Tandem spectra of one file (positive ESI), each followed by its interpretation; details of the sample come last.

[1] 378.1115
149.0656 : 17
150.0517 : 18
154.0904 : 5
167.1026 : 3
168.0637 : 32 C8H10NO3+
179.0266 : 7 C8H7N2OS+
182.0776 : 5 C4H12N3O5+
183.0844 : 8
185.1186 : 3
200.0913 : 16 C9H14NO4+
205.0806 : 4
212.0356 : 31 C9H10NO3S+
230.0464 : 100 C9H12NO4S+
231.0540 : 8
Result: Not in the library, but it fragments like 5-hydroxyomeprazole (COc1ccc2[nH]c(S(=O)Cc3ncc(CO)c(OC)c3C)nc2c1) offset by +15.9949 = +O. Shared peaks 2, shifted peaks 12. Formula C17H19N3O5S, [M+H]+. Treat the relationship as a lead only. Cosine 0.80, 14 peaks. RT 2.5 min.

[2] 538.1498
166.0831 : 27
196.0395 : 4
197.0475 : 3 C6H13O5S+
214.0520 : 7 C9H12NO3S+
215.0583 : 4
337.1028 : 7
343.1259 : 42
344.1269 : 5
360.1260 : 15
375.1177 : 2
390.0857 : 100
391.0884 : 11
392.0827 : 5
538.1531 : 18
Result: Level 2: C23H27N3O10S | [M+H]+ | COc1ccc2[nH]c(S(=O)Cc3ncc(COC4OC(C(=O)O)C(O)C(O)C4O)c(OC)c3C)nc2c1 Regioisomers cannot be ruled out by MS2. RT 2.5 min.

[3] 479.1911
107.0445 : 17
121.0602 : 5
133.0604 : 5
135.0771 : 2
145.0614 : 2
147.0762 : 8
159.0256 : 4
159.0781 : 11 C11H11O+
161.0933 : 2
173.0937 : 3
267.1370 : 100 C18H19O2+
268.1425 : 23
285.1479 : 52 C18H21O3+
286.1476 : 8
Result: C24H31O10+; most likely C24H30O10 as [M+H]+. No structure assigned. RT 2.7 min.
Candidates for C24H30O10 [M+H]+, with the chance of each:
- 15% Enterodiol glucuronide, O=C(O)C1OC(Oc2cccc(CC(CO)C(CO)Cc3cccc(O)c3)c2)C(O)C(O)C1O
- 85% not listed

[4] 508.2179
107.0456 : 54
133.0621 : 63
149.0591 : 18 C9H9O2+
159.0241 : 20
165.0874 : 29
171.1350 : 22
177.0876 : 20
191.1028 : 17
281.1516 : 40 C19H21O2+
297.1481 : 100 C19H21O3+
315.1554 : 74 C19H23O4+
316.1589 : 22
333.1292 : 33 C18H21O6+
334.1359 : 23
Result: C25H34NO10+; most likely C25H30O10 as [M+NH4]+. No structure assigned. RT 2.8 min.
Candidates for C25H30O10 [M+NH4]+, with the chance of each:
- 11% O=C(CCc1ccc(O)cc1)CC(CCc1ccc(O)cc1)OC1OC(C(=O)O)C(O)C(O)C1O (in silico)
- 89% not listed

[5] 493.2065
107.0445 : 11
133.0608 : 61
147.0770 : 29
149.0570 : 11
161.0928 : 9
173.0962 : 11 C12H13O+
187.1107 : 22 C13H15O+
191.1036 : 9
281.1527 : 100 C19H21O2+
282.1580 : 28
297.1484 : 16 C19H21O3+
299.1622 : 17 C19H23O3+
300.1665 : 7
317.1740 : 9 C19H25O4+
Result: C25H33O10+; most likely C25H32O10 as [M+H]+. No structure assigned. RT 2.8 min.

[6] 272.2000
121.0596 : 4
135.0774 : 3
147.0770 : 19
159.0780 : 8
171.0775 : 32
173.0961 : 11 C12H13O+ (C6H13N lost)
198.1022 : 11
213.1259 : 68 C15H17O+ (C3H9N lost)
214.1287 : 2
215.1412 : 100 C15H19O+ (C3H7N lost)
216.1443 : 3
241.1582 : 4
272.2001 : 93 C18H26NO+ precursor
Result: Ion formula C18H26NO+; adduct and structure open. Class: Morphinans. RT 3.0 min.

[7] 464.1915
137.0585 : 4 C8H9O2+
141.0145 : 4
171.0425 : 5 C11H7O2+
203.0703 : 23 C12H11O3+
204.0778 : 4
255.2132 : 7
287.1365 : 6
288.1587 : 100 C17H22NO3+
289.1607 : 21
290.1238 : 3
291.2311 : 3
330.1713 : 7
361.0314 : 3
464.1919 : 84 C23H30NO9+ precursor
Result: C23H30NO9+; most likely C23H29NO9 as [M+H]+. No structure assigned. RT 3.0 min.
Candidates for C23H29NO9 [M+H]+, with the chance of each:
- 20% COc1cc(C=CC=CC(=O)N2CCCCC2)ccc1OC1OC(C(=O)O)C(O)C(O)C1O (in silico)
- 80% not listed

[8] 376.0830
87.0281 : 4
141.0131 : 4
149.0573 : 17 C7H10NaO2+
217.0461 : 4
253.0800 : 4 C14H14NaO3+
256.8799 : 5
296.0832 : 6
296.1256 : 100 C16H19NNaO3+ (SO3 lost)
297.1296 : 25
298.2134 : 5
320.0764 : 4
329.9518 : 5
374.1755 : 4
376.0814 : 8 C16H19NNaO6S+ precursor
Result: C16H19NNaO6S+; most likely C16H19NO6S as [M+Na]+. No structure assigned. Another ion of the same compound would help confirm this. RT 3.1 min.

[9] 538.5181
252.2707 : 17
264.2692 : 100 C18H34N+
282.2762 : 33 C18H36NO+
318.7964 : 20
363.7874 : 19
381.8164 : 14
408.7922 : 15
426.8013 : 25
471.7932 : 59
489.8093 : 58
490.8067 : 17
502.4940 : 23 C34H64NO+ (2 H2O lost)
520.5051 : 45 C34H66NO2+ (H2O lost)
521.5071 : 40
Result: Fragments are those of a ceramide. Mass fits Cer 18:1;O2/16:0, C34H67NO3, as [M+H]+. RT 7.2 min.

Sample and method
Organism or sample type: Homo sapiens
Mass spectrometer: maXis
This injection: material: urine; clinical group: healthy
Title: DrugMetabolism
